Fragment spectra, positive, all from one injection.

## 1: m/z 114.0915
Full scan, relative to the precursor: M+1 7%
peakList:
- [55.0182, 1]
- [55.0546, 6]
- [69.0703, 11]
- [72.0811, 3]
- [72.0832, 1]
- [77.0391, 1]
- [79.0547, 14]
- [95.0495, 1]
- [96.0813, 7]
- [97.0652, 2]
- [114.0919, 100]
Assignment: Ion formula C6H12NO+; adduct and structure open. Elutes at 1.9 min. Collision energy 35.
Annotated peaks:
  114.0919 = precursor
  97.0652 = C6H9O+
  96.0813 = C6H10N+
  79.0547 = C6H7+
  72.0811 = C4H10N+
  69.0703 = C5H9+
  55.0546 = C4H7+
  55.0182 = C3H3O+

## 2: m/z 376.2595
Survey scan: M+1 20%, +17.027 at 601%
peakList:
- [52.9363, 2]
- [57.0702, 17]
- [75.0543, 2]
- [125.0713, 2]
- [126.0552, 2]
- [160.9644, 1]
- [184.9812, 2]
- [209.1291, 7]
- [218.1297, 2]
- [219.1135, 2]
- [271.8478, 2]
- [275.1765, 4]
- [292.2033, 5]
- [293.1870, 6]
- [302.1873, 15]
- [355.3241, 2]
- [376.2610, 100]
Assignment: Ion formula C21H34N3O3+; adduct and structure open. Elutes at 2.0 min. Collision energy 35.
Annotated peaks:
  376.2610 = precursor
  302.1873 = C17H24N3O2+
  293.1870 = C16H25N2O3+
  292.2033 = C16H26N3O2+
  275.1765 = C16H23N2O2+
  219.1135 = C12H15N2O2+
  218.1297 = C12H16N3O+
  209.1291 = C11H17N2O2+
  126.0552 = C6H8NO2+
  125.0713 = C6H9N2O+
  57.0702 = C4H9+

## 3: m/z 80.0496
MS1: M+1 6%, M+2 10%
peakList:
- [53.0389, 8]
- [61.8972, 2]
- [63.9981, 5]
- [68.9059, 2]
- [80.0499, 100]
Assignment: Ion formula C5H6N+; adduct and structure open. May be an in-source fragment. Elutes at 2.0 min. Collision energy 35.
Annotated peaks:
  80.0499 = precursor
  53.0389 = C4H5+

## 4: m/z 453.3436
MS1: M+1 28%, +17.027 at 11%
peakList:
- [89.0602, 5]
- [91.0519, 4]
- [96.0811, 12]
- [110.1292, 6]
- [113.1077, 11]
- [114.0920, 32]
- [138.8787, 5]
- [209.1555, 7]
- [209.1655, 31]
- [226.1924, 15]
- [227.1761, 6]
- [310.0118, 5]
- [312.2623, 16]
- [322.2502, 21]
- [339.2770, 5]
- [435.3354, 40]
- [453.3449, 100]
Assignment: Ion formula C24H45N4O4+; adduct and structure open. Elutes at 2.0 min. Collision energy 35.
Annotated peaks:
  453.3449 = precursor
  435.3354 = C24H43N4O3+
  339.2770 = C18H35N4O2+
  322.2502 = C18H32N3O2+
  227.1761 = C12H23N2O2+
  226.1924 = C12H24N3O+
  209.1655 = C12H21N2O+
  209.1555 = C13H21O2+
  114.0920 = C6H12NO+
  113.1077 = C6H13N2+
  96.0811 = C6H10N+

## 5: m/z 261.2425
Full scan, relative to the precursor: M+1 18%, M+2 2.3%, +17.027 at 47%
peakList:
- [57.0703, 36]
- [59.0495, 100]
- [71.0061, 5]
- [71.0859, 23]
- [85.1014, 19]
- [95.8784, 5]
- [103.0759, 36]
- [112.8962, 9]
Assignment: C15H33O3+; most likely C15H32O3 as [M+H]+. No structure assigned. Elutes at 2.0 min. Collision energy 35.
Annotated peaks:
  103.0759 = C5H11O2+
  85.1014 = C6H13+
  71.0859 = C5H11+
  59.0495 = C3H7O+
  57.0703 = C4H9+
Candidates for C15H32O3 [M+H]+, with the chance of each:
  1-[2-(2-methoxyethoxy)ethoxy]decane, CCCCCCCCCCOCCOCCOC: 0.45
  other: 0.55

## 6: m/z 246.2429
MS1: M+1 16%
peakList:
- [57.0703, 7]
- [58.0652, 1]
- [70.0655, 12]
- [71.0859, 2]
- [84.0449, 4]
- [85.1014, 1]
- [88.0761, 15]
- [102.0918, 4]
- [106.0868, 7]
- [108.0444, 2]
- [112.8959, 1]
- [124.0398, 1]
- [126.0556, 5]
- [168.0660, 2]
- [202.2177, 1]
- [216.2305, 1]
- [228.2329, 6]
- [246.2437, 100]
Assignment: Ion formula C14H32NO2+; adduct and structure open. Elutes at 2.0 min. Collision energy 35.
Annotated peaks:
  246.2437 = precursor
  228.2329 = C14H30NO+
  202.2177 = C12H28NO+
  85.1014 = C6H13+
  71.0859 = C5H11+
  57.0703 = C4H9+

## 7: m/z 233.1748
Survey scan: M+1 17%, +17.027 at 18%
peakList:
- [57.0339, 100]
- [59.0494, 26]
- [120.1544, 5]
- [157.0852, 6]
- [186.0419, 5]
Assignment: Ion formula C12H25O4+; adduct and structure open. Elutes at 2.0 min. Collision energy 35.
Annotated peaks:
  59.0494 = C3H7O+
  57.0339 = C3H5O+

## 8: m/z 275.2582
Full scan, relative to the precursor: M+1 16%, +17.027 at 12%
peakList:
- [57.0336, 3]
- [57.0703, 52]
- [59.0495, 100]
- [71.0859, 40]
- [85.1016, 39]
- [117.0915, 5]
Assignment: C16H35O3+; most likely C16H34O3 as [M+H]+. No structure assigned. Elutes at 2.0 min. Collision energy 35.
Annotated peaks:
  117.0915 = C6H13O2+
  85.1016 = C6H13+
  71.0859 = C5H11+
  59.0495 = C3H7O+
  57.0703 = C4H9+
Candidates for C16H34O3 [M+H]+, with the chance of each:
  1-(1-decoxypropan-2-yloxy)propan-2-ol, CCCCCCCCCCOCC(C)OCC(C)O: 0.11
  CC(C)CCCC(C)CCOCC(C)OCC(C)O (in silico): 0.08
  other: 0.81

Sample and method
Sample origin: Vibrio cholerae
Acquired on: Thermo Fusion Orbitrap
Material: bacterial cells
Strain: N16961 background
Method: hilic pos
Run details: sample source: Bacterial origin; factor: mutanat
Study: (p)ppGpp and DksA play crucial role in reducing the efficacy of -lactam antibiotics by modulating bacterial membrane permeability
